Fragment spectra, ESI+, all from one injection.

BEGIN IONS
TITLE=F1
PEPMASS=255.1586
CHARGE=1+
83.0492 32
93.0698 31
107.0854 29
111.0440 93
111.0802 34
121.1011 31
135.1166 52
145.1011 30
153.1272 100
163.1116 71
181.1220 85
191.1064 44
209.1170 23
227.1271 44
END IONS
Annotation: Ion C14H23O4+, likely [M+H]+ of C14H22O4; structure open. Elutes at 4.4 min.
Possible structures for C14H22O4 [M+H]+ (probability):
  ethyl 7-(3-hydroxy-5-oxocyclopenten-1-yl)heptanoate, CCOC(=O)CCCCCCC1=CC(O)CC1=O, p=0.10
  ethyl 7-(2,5-dioxocyclopentyl)heptanoate, CCOC(=O)CCCCCCC1C(=O)CCC1=O, p=0.10
  something else, p=0.80
Peak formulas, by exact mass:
  227.1271 = C12H19O4+
  209.1170 = C12H17O3+
  191.1064 = C12H15O2+
  181.1220 = C11H17O2+
  163.1116 = C11H15O+
  153.1272 = C10H17O+
  145.1011 = C11H13+
  135.1166 = C10H15+
  111.0802 = C7H11O+
  111.0440 = C6H7O2+
  107.0854 = C8H11+
  93.0698 = C7H9+
  83.0492 = C5H7O+

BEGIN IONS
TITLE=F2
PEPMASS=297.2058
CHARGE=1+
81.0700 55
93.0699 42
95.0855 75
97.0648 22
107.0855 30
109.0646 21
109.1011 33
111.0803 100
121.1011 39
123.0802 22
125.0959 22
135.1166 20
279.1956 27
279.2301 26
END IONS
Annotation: Ion C17H29O4+, likely [M+H]+ of C17H28O4; structure open. Elutes at 5.0 min.
Peak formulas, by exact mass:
  279.1956 = C17H27O3+
  135.1166 = C10H15+
  111.0803 = C7H11O+
  109.1011 = C8H13+
  109.0646 = C7H9O+
  107.0855 = C8H11+
  97.0648 = C6H9O+
  95.0855 = C7H11+
  93.0699 = C7H9+
  81.0700 = C6H9+

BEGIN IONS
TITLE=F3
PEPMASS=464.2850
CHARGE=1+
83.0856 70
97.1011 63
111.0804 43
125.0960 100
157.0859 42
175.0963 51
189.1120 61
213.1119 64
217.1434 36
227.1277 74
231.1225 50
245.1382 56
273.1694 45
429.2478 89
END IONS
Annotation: Ion C22H42NO9+, likely [M+NH4]+ of C22H38O9; structure open. Class: Glycerolipids. Elutes at 4.9 min.
Peak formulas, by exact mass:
  429.2478 = C22H37O8+
  273.1694 = C14H25O5+
  245.1382 = C12H21O5+
  231.1225 = C11H19O5+
  227.1277 = C12H19O4+
  217.1434 = C11H21O4+
  213.1119 = C11H17O4+
  189.1120 = C9H17O4+
  175.0963 = C8H15O4+
  157.0859 = C8H13O3+
  111.0804 = C7H11O+
  97.1011 = C7H13+
  83.0856 = C6H11+

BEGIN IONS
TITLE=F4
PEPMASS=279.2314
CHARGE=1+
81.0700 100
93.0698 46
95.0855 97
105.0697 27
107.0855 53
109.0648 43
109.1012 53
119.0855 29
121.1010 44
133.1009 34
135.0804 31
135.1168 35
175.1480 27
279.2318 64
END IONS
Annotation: Ion formula C18H31O2+; adduct and structure open. Elutes at 4.8 min.
Peak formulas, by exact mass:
  279.2318 = precursor
  175.1480 = C13H19+
  135.1168 = C10H15+
  133.1009 = C10H13+
  119.0855 = C9H11+
  109.1012 = C8H13+
  109.0648 = C7H9O+
  107.0855 = C8H11+
  105.0697 = C8H9+
  95.0855 = C7H11+
  93.0698 = C7H9+
  81.0700 = C6H9+

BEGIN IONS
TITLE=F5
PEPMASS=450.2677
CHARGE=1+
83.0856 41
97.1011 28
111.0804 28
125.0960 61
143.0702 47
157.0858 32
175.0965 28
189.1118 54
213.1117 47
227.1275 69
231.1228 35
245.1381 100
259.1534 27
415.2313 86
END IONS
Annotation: Ion C21H40NO9+, likely [M+NH4]+ of C21H36O9; structure open. Elutes at 4.7 min.
Peak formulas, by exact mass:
  415.2313 = C21H35O8+
  259.1534 = C13H23O5+
  245.1381 = C12H21O5+
  231.1228 = C11H19O5+
  227.1275 = C12H19O4+
  213.1117 = C11H17O4+
  189.1118 = C9H17O4+
  175.0965 = C8H15O4+
  157.0858 = C8H13O3+
  143.0702 = C7H11O3+
  111.0804 = C7H11O+
  97.1011 = C7H13+
  83.0856 = C6H11+

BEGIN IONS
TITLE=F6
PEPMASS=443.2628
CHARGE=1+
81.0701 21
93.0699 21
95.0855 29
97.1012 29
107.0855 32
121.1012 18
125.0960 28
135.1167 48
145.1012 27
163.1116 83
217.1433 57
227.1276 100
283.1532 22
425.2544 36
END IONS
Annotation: Ion formula C23H39O8+; adduct and structure open. Elutes at 4.6 min.
Peak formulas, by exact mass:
  425.2544 = C23H37O7+
  283.1532 = C15H23O5+
  227.1276 = C12H19O4+
  217.1433 = C11H21O4+
  163.1116 = C11H15O+
  145.1012 = C11H13+
  135.1167 = C10H15+
  107.0855 = C8H11+
  97.1012 = C7H13+
  95.0855 = C7H11+
  93.0699 = C7H9+
  81.0701 = C6H9+

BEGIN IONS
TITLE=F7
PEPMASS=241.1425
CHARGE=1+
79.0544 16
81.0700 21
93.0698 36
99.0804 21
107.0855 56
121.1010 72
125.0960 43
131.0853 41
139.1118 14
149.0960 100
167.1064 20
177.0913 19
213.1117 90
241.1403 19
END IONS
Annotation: Ion formula C13H21O4+; adduct and structure open. May be an in-source fragment. Elutes at 4.5 min.
Peak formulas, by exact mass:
  213.1117 = C11H17O4+
  177.0913 = C11H13O2+
  167.1064 = C10H15O2+
  149.0960 = C10H13O+
  139.1118 = C9H15O+
  131.0853 = C10H11+
  107.0855 = C8H11+
  99.0804 = C6H11O+
  93.0698 = C7H9+
  81.0700 = C6H9+
  79.0544 = C6H7+

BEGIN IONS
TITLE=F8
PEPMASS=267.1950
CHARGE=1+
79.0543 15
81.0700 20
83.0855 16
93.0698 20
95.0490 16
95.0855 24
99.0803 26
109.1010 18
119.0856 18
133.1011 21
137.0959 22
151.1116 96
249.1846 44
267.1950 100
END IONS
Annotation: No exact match. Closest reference: FA 18:2;O3 ([M+H-2H2O]+ 293.2111), shifted by -26.0157 (-C2H2). Ion formula C16H27O3+. The link is tentative. Elutes at 5.0 min.
Peak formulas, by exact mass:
  267.1950 = precursor
  249.1846 = C16H25O2+
  151.1116 = C10H15O+
  137.0959 = C9H13O+
  133.1011 = C10H13+
  119.0856 = C9H11+
  109.1010 = C8H13+
  99.0803 = C6H11O+
  95.0855 = C7H11+
  95.0490 = C6H7O+
  93.0698 = C7H9+
  83.0855 = C6H11+
  81.0700 = C6H9+
  79.0543 = C6H7+

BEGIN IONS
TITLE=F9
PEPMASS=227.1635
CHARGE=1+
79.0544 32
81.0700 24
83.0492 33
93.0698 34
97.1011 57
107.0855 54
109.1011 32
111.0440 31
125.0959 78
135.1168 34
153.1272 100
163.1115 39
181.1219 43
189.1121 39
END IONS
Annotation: Ion formula C13H23O3+; adduct and structure open. Elutes at 4.5 min.
Peak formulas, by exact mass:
  181.1219 = C11H17O2+
  163.1115 = C11H15O+
  153.1272 = C10H17O+
  135.1168 = C10H15+
  111.0440 = C6H7O2+
  109.1011 = C8H13+
  107.0855 = C8H11+
  97.1011 = C7H13+
  93.0698 = C7H9+
  83.0492 = C5H7O+
  81.0700 = C6H9+
  79.0544 = C6H7+

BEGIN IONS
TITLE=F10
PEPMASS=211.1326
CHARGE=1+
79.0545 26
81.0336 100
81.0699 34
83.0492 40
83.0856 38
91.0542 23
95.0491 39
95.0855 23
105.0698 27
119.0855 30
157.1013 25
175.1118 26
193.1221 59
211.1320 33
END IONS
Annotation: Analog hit: Brassylic acid | O=C(O)CCCCCCCCCCCC(=O)O | [M+H-H2O]+ | delta -16.0313 | -CH4. Ion formula C12H19O3+. The link is tentative. Elutes at 4.9 min.
Peak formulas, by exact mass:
  211.1320 = precursor
  193.1221 = C12H17O2+
  175.1118 = C12H15O+
  157.1013 = C12H13+
  119.0855 = C9H11+
  105.0698 = C8H9+
  95.0855 = C7H11+
  95.0491 = C6H7O+
  91.0542 = C7H7+
  83.0856 = C6H11+
  83.0492 = C5H7O+
  81.0699 = C6H9+
  81.0336 = C5H5O+
  79.0545 = C6H7+

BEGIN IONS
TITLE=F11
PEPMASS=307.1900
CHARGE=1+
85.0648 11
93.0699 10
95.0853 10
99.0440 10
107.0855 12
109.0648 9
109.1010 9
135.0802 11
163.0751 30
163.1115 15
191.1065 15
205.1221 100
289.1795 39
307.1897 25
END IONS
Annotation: Ion formula C18H27O4+; adduct and structure open. Elutes at 4.7 min.
Peak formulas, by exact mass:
  307.1897 = precursor
  289.1795 = C18H25O3+
  205.1221 = C13H17O2+
  191.1065 = C12H15O2+
  163.1115 = C11H15O+
  163.0751 = C10H11O2+
  109.1010 = C8H13+
  109.0648 = C7H9O+
  107.0855 = C8H11+
  99.0440 = C5H7O2+
  95.0853 = C7H11+
  93.0699 = C7H9+
  85.0648 = C5H9O+

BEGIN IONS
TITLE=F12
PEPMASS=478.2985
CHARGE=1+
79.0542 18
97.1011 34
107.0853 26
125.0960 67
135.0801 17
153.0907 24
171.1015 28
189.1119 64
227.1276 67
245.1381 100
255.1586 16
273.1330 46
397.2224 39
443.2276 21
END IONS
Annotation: Ion C23H44NO9+, likely [M+NH4]+ of C23H40O9; structure open. Class: Glycerolipids. Elutes at 4.8 min.
Possible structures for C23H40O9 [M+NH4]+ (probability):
  CCOC(=O)CCCCCCCC(=O)OCC(O)COC(=O)CCCCCCCC(=O)O (in silico), p=0.08
  CCOC(=O)CCCCCCCC(=O)OCC(CO)OC(=O)CCCCCCCC(=O)O (in silico), p=0.06
  CCOC(=O)CCCCCCCC(=O)OC(CO)COC(=O)CCCCCCCC(=O)O (in silico), p=0.03
  something else, p=0.83
Peak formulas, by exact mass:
  397.2224 = C21H33O7+
  273.1330 = C13H21O6+
  255.1586 = C14H23O4+
  245.1381 = C12H21O5+
  227.1276 = C12H19O4+
  189.1119 = C9H17O4+
  171.1015 = C9H15O3+
  153.0907 = C9H13O2+
  107.0853 = C8H11+
  97.1011 = C7H13+
  79.0542 = C6H7+

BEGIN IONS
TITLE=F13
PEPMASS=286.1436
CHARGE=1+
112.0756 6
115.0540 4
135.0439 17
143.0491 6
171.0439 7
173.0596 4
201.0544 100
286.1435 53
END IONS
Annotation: [M+H]+ of Piperine (C17H19NO3); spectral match. O=C(C=CC=Cc1ccc2c(c1)OCO2)N1CCCCC1. Elutes at 5.0 min.
Peak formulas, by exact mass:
  286.1435 = precursor
  201.0544 = C12H9O3+
  173.0596 = C11H9O2+
  171.0439 = C11H7O2+
  143.0491 = C10H7O+
  135.0439 = C8H7O2+
  115.0540 = C9H7+
  112.0756 = C6H10NO+

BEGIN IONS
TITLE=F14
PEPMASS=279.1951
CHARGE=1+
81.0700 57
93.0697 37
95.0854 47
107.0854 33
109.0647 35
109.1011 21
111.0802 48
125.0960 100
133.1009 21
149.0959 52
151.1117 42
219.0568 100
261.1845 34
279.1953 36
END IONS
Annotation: Ion formula C17H27O3+; adduct and structure open. Elutes at 4.5 min.
Peak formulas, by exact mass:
  279.1953 = precursor
  261.1845 = C17H25O2+
  151.1117 = C10H15O+
  149.0959 = C10H13O+
  133.1009 = C10H13+
  111.0802 = C7H11O+
  109.1011 = C8H13+
  109.0647 = C7H9O+
  107.0854 = C8H11+
  95.0854 = C7H11+
  93.0697 = C7H9+
  81.0700 = C6H9+

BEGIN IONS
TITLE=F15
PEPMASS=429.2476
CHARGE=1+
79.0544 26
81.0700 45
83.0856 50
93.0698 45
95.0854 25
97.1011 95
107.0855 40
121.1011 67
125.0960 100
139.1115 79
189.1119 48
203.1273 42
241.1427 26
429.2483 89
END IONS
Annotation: Ion formula C22H37O8+; adduct and structure open. May be an in-source fragment. Elutes at 4.6 min.
Peak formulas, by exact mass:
  429.2483 = precursor
  241.1427 = C13H21O4+
  203.1273 = C10H19O4+
  189.1119 = C9H17O4+
  139.1115 = C9H15O+
  107.0855 = C8H11+
  97.1011 = C7H13+
  95.0854 = C7H11+
  93.0698 = C7H9+
  83.0856 = C6H11+
  81.0700 = C6H9+
  79.0544 = C6H7+

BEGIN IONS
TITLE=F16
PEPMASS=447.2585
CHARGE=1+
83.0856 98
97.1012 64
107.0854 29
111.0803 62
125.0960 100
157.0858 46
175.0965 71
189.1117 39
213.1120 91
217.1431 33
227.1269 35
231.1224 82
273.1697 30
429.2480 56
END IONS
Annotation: Ion C22H39O9+, likely [M+H]+ of C22H38O9; structure open. Elutes at 4.9 min.
Peak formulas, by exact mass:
  429.2480 = C22H37O8+
  273.1697 = C14H25O5+
  231.1224 = C11H19O5+
  227.1269 = C12H19O4+
  217.1431 = C11H21O4+
  213.1120 = C11H17O4+
  189.1117 = C9H17O4+
  175.0965 = C8H15O4+
  157.0858 = C8H13O3+
  111.0803 = C7H11O+
  107.0854 = C8H11+
  97.1012 = C7H13+
  83.0856 = C6H11+

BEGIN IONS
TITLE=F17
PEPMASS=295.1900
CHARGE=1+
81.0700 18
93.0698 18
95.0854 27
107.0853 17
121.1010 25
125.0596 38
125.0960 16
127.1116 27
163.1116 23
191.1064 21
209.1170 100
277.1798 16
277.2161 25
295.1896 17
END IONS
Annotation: Ion C17H27O4+, likely [M+H]+ of C17H26O4; structure open. Elutes at 4.7 min.
Peak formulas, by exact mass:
  295.1896 = precursor
  277.1798 = C17H25O3+
  209.1170 = C12H17O3+
  191.1064 = C12H15O2+
  163.1116 = C11H15O+
  127.1116 = C8H15O+
  125.0596 = C7H9O2+
  107.0853 = C8H11+
  95.0854 = C7H11+
  93.0698 = C7H9+
  81.0700 = C6H9+

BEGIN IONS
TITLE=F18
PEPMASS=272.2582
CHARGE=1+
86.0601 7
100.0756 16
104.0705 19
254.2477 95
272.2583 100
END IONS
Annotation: Ion C16H34NO2+, likely [M+H]+ of C16H33NO2; structure open. Elutes at 4.8 min.
Possible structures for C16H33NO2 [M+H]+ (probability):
  CCCCCCCCCCCCN1CCOC(O)C1 (in silico), p=0.11
  something else, p=0.89
Peak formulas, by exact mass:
  272.2583 = precursor
  254.2477 = C16H32NO+
  104.0705 = C4H10NO2+
  100.0756 = C5H10NO+
  86.0601 = C4H8NO+

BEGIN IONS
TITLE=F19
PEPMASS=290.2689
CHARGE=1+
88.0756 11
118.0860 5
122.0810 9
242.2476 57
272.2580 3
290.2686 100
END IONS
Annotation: Ion C16H36NO3+, likely [M+H]+ of C16H35NO3; structure open. Class: Organonitrogen compounds. Elutes at 4.8 min.
Possible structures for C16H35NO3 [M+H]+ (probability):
  N,N-bis(2-hydroxyethyl)dodecan-1-amine oxide, CCCCCCCCCCCC[N+]([O-])(CCO)CCO, p=0.46
  something else, p=0.54
Peak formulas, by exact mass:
  290.2686 = precursor
  272.2580 = C16H34NO2+
  242.2476 = C15H32NO+
  122.0810 = C4H12NO3+
  118.0860 = C5H12NO2+
  88.0756 = C4H10NO+

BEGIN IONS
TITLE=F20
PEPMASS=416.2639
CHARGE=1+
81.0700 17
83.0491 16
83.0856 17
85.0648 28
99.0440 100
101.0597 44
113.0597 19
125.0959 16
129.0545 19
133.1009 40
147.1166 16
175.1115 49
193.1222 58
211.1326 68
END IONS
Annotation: Ion C21H38NO7+, likely [M+NH4]+ of C21H34O7; structure open. Elutes at 4.6 min.
Peak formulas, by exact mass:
  211.1326 = C12H19O3+
  193.1222 = C12H17O2+
  175.1115 = C12H15O+
  147.1166 = C11H15+
  133.1009 = C10H13+
  129.0545 = C6H9O3+
  113.0597 = C6H9O2+
  101.0597 = C5H9O2+
  99.0440 = C5H7O2+
  85.0648 = C5H9O+
  83.0856 = C6H11+
  83.0491 = C5H7O+
  81.0700 = C6H9+

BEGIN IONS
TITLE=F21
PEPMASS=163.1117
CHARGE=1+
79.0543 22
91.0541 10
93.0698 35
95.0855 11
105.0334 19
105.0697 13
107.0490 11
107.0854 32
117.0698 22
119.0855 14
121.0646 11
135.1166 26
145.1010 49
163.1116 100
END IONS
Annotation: Ion formula C11H15O+; adduct and structure open. Elutes at 5.0 min.
Peak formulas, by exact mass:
  163.1116 = precursor
  145.1010 = C11H13+
  135.1166 = C10H15+
  121.0646 = C8H9O+
  119.0855 = C9H11+
  117.0698 = C9H9+
  107.0854 = C8H11+
  107.0490 = C7H7O+
  105.0697 = C8H9+
  105.0334 = C7H5O+
  95.0855 = C7H11+
  93.0698 = C7H9+
  91.0541 = C7H7+
  79.0543 = C6H7+

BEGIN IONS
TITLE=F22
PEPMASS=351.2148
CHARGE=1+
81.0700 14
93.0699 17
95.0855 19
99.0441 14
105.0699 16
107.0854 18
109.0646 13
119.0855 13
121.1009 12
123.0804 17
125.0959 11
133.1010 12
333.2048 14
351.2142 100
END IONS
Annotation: Ion C20H31O5+, likely [M+H]+ of C20H30O5; structure open. Elutes at 4.9 min.
Peak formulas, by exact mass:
  351.2142 = precursor
  333.2048 = C20H29O4+
  133.1010 = C10H13+
  119.0855 = C9H11+
  109.0646 = C7H9O+
  107.0854 = C8H11+
  105.0699 = C8H9+
  99.0441 = C5H7O2+
  95.0855 = C7H11+
  93.0699 = C7H9+
  81.0700 = C6H9+

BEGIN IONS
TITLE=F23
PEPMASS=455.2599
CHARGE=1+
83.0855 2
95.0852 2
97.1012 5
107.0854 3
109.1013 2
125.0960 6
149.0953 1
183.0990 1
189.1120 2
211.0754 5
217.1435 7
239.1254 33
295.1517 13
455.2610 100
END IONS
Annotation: Ion formula C22H40NaO8+; adduct and structure open. This ion alone may not settle the call. Elutes at 5.0 min.
Peak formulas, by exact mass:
  455.2610 = precursor
  295.1517 = C14H24NaO5+
  239.1254 = C11H20NaO4+
  217.1435 = C11H21O4+
  211.0754 = C14H11O2+
  189.1120 = C9H17O4+
  183.0990 = C8H16NaO3+
  149.0953 = C10H13O+
  109.1013 = C8H13+
  107.0854 = C8H11+
  97.1012 = C7H13+
  95.0852 = C7H11+
  83.0855 = C6H11+

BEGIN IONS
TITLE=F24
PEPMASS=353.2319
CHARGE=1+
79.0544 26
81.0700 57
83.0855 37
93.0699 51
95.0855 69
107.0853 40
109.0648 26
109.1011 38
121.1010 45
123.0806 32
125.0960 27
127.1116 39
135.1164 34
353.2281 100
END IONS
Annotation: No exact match. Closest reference: FA 18:2;O3 ([M+H-H2O]+ 311.2217), shifted by +42.0106 (+C2H2O). That gives C20H33O5+. Treat the relationship as a lead only. Elutes at 4.6 min.
Peak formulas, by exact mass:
  353.2281 = precursor
  135.1164 = C10H15+
  109.1011 = C8H13+
  109.0648 = C7H9O+
  107.0853 = C8H11+
  95.0855 = C7H11+
  93.0699 = C7H9+
  83.0855 = C6H11+
  81.0700 = C6H9+
  79.0544 = C6H7+

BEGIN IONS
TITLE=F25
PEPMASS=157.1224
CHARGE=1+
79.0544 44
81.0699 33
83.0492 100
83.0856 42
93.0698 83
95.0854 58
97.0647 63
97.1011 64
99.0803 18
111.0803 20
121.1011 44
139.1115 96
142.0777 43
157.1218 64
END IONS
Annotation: Ion C9H17O2+, likely [M+H]+ of C9H16O2; structure open. Class: Lactones. Elutes at 4.4 min.
Possible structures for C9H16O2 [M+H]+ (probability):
  Delta-nonalactone, CCCCC1CCCC(=O)O1, p=0.42
  -Nonanolactone, CCCCCC1CCC(=O)O1, p=0.08
  4-Oxononanal, CCCCCC(=O)CCC=O, p=0.03
  something else, p=0.47
Peak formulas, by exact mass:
  157.1218 = precursor
  139.1115 = C9H15O+
  111.0803 = C7H11O+
  99.0803 = C6H11O+
  97.1011 = C7H13+
  97.0647 = C6H9O+
  95.0854 = C7H11+
  93.0698 = C7H9+
  83.0856 = C6H11+
  83.0492 = C5H7O+
  81.0699 = C6H9+
  79.0544 = C6H7+

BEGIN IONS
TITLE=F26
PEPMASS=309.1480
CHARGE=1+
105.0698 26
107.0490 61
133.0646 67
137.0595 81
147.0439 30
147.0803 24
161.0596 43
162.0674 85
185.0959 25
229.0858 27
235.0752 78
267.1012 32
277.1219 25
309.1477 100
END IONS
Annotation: Ion formula C20H21O3+; adduct and structure open. Elutes at 4.8 min.
Peak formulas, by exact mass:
  309.1477 = precursor
  277.1219 = C19H17O2+
  267.1012 = C17H15O3+
  235.0752 = C16H11O2+
  229.0858 = C14H13O3+
  185.0959 = C13H13O+
  162.0674 = C10H10O2+•
  161.0596 = C10H9O2+
  147.0803 = C10H11O+
  147.0439 = C9H7O2+
  137.0595 = C8H9O2+
  133.0646 = C9H9O+
  107.0490 = C7H7O+
  105.0698 = C8H9+

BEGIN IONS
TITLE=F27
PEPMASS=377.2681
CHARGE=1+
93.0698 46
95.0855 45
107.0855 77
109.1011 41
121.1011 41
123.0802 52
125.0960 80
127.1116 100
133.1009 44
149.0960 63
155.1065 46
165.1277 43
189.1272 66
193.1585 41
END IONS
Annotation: The ion is best explained as C23H37O4+. Elutes at 4.5 min.
Peak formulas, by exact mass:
  193.1585 = C13H21O+
  189.1272 = C13H17O+
  165.1277 = C11H17O+
  155.1065 = C9H15O2+
  149.0960 = C10H13O+
  133.1009 = C10H13+
  127.1116 = C8H15O+
  109.1011 = C8H13+
  107.0855 = C8H11+
  95.0855 = C7H11+
  93.0698 = C7H9+

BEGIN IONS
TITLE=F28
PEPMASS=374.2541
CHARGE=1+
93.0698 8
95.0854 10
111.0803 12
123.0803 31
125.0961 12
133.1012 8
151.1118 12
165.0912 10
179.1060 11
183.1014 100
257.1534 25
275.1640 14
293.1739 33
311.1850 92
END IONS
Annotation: Ion C19H36NO6+, likely [M+NH4]+ of C19H32O6; structure open. Elutes at 4.5 min.
Peak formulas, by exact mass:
  311.1850 = C17H27O5+
  293.1739 = C17H25O4+
  275.1640 = C17H23O3+
  257.1534 = C17H21O2+
  183.1014 = C10H15O3+
  179.1060 = C11H15O2+
  165.0912 = C10H13O2+
  151.1118 = C10H15O+
  133.1012 = C10H13+
  111.0803 = C7H11O+
  95.0854 = C7H11+
  93.0698 = C7H9+

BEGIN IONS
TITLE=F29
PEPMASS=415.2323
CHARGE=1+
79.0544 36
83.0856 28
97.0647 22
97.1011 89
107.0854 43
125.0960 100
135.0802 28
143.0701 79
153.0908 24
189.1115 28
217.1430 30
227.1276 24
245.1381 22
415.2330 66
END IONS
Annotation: Ion formula probably C21H35O8+. Elutes at 4.8 min.
Peak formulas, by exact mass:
  415.2330 = precursor
  245.1381 = C12H21O5+
  227.1276 = C12H19O4+
  217.1430 = C11H21O4+
  189.1115 = C9H17O4+
  153.0908 = C9H13O2+
  143.0701 = C7H11O3+
  107.0854 = C8H11+
  97.1011 = C7H13+
  97.0647 = C6H9O+
  83.0856 = C6H11+
  79.0544 = C6H7+

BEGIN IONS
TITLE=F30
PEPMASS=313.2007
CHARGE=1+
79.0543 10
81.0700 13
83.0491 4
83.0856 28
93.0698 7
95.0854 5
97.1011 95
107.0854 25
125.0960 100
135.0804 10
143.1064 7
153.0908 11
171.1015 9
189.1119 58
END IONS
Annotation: Ion formula probably C17H29O5+. Elutes at 4.7 min.
Peak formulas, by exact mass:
  189.1119 = C9H17O4+
  171.1015 = C9H15O3+
  153.0908 = C9H13O2+
  143.1064 = C8H15O2+
  107.0854 = C8H11+
  97.1011 = C7H13+
  95.0854 = C7H11+
  93.0698 = C7H9+
  83.0856 = C6H11+
  83.0491 = C5H7O+
  81.0700 = C6H9+
  79.0543 = C6H7+

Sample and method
Source given for the study: Homo sapiens
Instrument: Q Exactive
Preparation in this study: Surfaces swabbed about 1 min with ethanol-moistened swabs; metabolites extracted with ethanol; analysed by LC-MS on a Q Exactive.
Extract: ethanol
Material: surface swab
Setting: house
Study: Homechem LCMS data
Keywords: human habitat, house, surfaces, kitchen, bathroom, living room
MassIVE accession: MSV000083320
